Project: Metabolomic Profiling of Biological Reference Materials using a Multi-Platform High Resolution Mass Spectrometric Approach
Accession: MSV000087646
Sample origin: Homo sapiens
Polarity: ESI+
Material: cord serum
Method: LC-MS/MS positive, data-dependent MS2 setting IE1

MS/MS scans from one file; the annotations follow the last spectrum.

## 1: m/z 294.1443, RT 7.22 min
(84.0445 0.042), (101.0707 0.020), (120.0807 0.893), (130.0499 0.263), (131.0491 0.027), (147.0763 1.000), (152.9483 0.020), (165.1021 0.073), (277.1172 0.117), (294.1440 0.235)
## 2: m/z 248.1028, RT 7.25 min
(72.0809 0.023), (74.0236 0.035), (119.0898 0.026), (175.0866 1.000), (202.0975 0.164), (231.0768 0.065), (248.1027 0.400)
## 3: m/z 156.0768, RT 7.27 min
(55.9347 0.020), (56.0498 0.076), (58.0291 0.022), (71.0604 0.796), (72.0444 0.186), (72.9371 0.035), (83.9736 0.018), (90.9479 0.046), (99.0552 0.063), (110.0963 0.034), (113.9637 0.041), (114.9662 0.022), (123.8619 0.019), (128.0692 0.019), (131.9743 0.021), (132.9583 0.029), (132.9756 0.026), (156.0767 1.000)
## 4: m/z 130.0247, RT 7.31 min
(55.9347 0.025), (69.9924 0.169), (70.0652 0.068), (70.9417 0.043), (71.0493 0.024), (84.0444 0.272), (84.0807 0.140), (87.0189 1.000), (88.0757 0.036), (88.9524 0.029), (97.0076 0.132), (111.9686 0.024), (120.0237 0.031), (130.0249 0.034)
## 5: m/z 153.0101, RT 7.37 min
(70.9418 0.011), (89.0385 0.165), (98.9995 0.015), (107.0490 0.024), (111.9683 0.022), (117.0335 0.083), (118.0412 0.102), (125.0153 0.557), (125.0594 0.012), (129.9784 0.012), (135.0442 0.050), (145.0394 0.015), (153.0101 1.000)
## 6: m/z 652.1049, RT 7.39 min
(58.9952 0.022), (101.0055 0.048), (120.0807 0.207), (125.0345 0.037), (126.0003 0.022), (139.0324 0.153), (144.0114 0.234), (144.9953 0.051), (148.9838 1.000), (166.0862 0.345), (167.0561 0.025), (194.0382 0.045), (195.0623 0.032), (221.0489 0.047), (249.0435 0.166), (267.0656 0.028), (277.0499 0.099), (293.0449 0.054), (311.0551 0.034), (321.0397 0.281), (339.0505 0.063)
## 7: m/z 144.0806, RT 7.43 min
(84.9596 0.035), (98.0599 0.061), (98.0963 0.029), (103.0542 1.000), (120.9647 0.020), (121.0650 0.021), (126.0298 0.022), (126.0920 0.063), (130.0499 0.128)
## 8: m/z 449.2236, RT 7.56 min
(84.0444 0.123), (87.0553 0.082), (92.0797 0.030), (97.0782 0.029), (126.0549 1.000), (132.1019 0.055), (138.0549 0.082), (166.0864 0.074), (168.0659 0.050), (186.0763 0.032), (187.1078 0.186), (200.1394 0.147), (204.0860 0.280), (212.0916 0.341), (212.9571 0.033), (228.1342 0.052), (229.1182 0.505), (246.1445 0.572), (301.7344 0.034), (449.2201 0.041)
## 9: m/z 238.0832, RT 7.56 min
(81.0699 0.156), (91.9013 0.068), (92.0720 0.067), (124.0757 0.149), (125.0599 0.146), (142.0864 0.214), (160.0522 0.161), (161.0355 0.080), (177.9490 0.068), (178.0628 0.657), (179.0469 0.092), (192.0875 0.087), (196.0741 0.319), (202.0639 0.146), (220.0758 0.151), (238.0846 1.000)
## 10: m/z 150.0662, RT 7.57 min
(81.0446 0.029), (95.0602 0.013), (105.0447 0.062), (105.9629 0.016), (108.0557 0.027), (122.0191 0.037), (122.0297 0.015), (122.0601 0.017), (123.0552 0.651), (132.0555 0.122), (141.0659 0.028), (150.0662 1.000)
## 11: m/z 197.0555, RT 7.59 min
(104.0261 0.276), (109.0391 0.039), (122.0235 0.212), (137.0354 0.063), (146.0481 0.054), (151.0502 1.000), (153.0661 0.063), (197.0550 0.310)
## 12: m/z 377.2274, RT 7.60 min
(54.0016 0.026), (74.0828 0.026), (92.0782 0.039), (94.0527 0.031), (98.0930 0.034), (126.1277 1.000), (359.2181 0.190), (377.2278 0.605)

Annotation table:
1 (294.1443): Neutral formula C14H19N3O4 ([M+H]+); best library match Phe-Gln, SMILES O=C(O)C(CCC(N)=O)NC(=O)C(N)Cc1ccccc1.
Peak assignments: 294.1440 precursor; 277.1172 C14H17N2O4+ (NH3 lost); 165.1021 C9H13N2O+ (*NC(=O)C(N)Cc1ccccc1); 147.0763 C5H11N2O3+ (*NC(CCC(N)=O)C(=O)O); 131.0491 C9H7O+; 130.0499 C5H8NO3+ (*C(CCC(N)=O)C(=O)O); 120.0807 C8H10N+ phenylalanine immonium; 101.0707 C4H9N2O+; 84.0445 C4H6NO+
2 (248.1028): Ion C12H14N3O3+, likely [M+H]+ of C12H13N3O3; structure open. Estimated probability 0.93.
Peak assignments: 248.1027 precursor; 231.0768 C12H11N2O3+ (NH3 lost); 202.0975 C11H12N3O+ (CH2O2 lost); 175.0866 C10H11N2O+ (C2H3NO2 lost)
3 (156.0768): Ion C6H10N3O2+, likely [M+H]+ of C6H9N3O2; structure open. Estimated probability 0.91.
Peak assignments: 156.0767 precursor; 99.0552 C4H7N2O+ (C2H3NO lost); 72.0444 C3H6NO+ (C3H4N2O lost); 71.0604 C3H7N2+ (C3H3NO2 lost); 56.0498 C3H6N+
4 (130.0247): Ion C3H4N3O3+, likely [M+H]+ of C3H3N3O3; structure open. Estimated probability 0.98.
Structure candidates for C3H3N3O3 [M+H]+, most likely first: Cyanuric acid, Oc1nc(O)nc(O)n1: 42%; something else: 58%
Peak assignments: 130.0249 precursor; 87.0189 C2H3N2O2+ (HNCO lost); 69.9924 C2NO2+ (CH4N2O lost)
5 (153.0101): Ion formula C8H6ClO+; adduct and structure open. Estimated probability 0.99.
Structure candidates for C8H5ClO [M+H]+, most likely first: 2-chloro-5-ethynylphenol, C#Cc1ccc(Cl)c(O)c1: 5%; 5-chloro-1-benzofuran, Clc1ccc2occc2c1: 5%; something else: 90%
Peak assignments: 153.0101 precursor; 125.0153 C7H6Cl+ (CO lost); 118.0412 C8H6O+•; 117.0335 C8H5O+ (HCl lost); 89.0385 C7H5+ (CHClO lost)
6 (652.1049): No annotation.
7 (144.0806): Ion formula C10H10N+; adduct and structure open. Estimated probability 0.94.
Peak assignments: 103.0542 C8H7+ (C2H3N lost)
8 (449.2236): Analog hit: Aspartylglycosamine | CC(=O)NC1C(NC(=O)CC(N)C(=O)O)OC(CO)C(O)C1O | [M+H]+ | delta +113.0841 | +C6H11NO. So [M+H]+ of C18H32N4O9. The scaffold is a hypothesis.
Peak assignments: 449.2201 precursor; 246.1445 C10H20N3O4+; 229.1182 C10H17N2O4+; 204.0860 C8H14NO5+; 200.1394 C9H18N3O2+; 187.1078 C8H15N2O3+; 186.0763 C8H12NO4+; 168.0659 C8H10NO3+; 138.0549 C7H8NO2+; 126.0549 C6H8NO2+; 87.0553 C3H7N2O+; 84.0444 C4H6NO+
9 (238.0832): Best formula C8H16NO5P as [M+H]+; not identified further.
Peak assignments: 238.0846 precursor; 196.0741 C6H15NO4P+ (C2H2O lost); 179.0469 C6H12O4P+ (C2H5NO lost); 178.0628 C6H13NO3P+ (C2H4O2 lost); 161.0355 C6H10O3P+ (C2H7NO2 lost); 142.0864 C7H12NO2+ (CH5O3P lost); 125.0599 C7H9O2+; 124.0757 C7H10NO+; 81.0699 C6H9+
10 (150.0662): Ion C7H8N3O+, likely [M+H]+ of C7H7N3O; structure open.
Peak assignments: 150.0662 precursor; 132.0555 C7H6N3+ (H2O lost); 123.0552 C6H7N2O+ (HCN lost); 108.0557 C5H6N3+ (C2H2O lost); 105.0447 C6H5N2+ (CH3NO lost); 81.0446 C4H5N2+ (C3H3NO lost)
11 (197.0555): Ion C8H9N2O4+, likely [M+H]+ of C8H8N2O4; structure open. Estimated probability 0.93.
Peak assignments: 197.0550 precursor; 153.0661 C7H9N2O2+ (CO2 lost); 151.0502 C7H7N2O2+ (CH2O2 lost); 137.0354 C6H5N2O2+ (C2H4O2 lost); 122.0235 C6H4NO2+ (C2H5NO2 lost); 104.0261 C7H4O+•
12 (377.2274): Ion formula probably C17H33N2O7+.
Structure candidates for C17H32N2O7 [M+H]+, most likely first: CCCC1CC(C(=O)NC(C(C)O)C2OC(O)C(O)C(O)C2O)N(C)C1: 16%; something else: 84%
Peak assignments: 377.2278 precursor; 359.2181 C17H31N2O6+ (H2O lost); 126.1277 C8H16N+
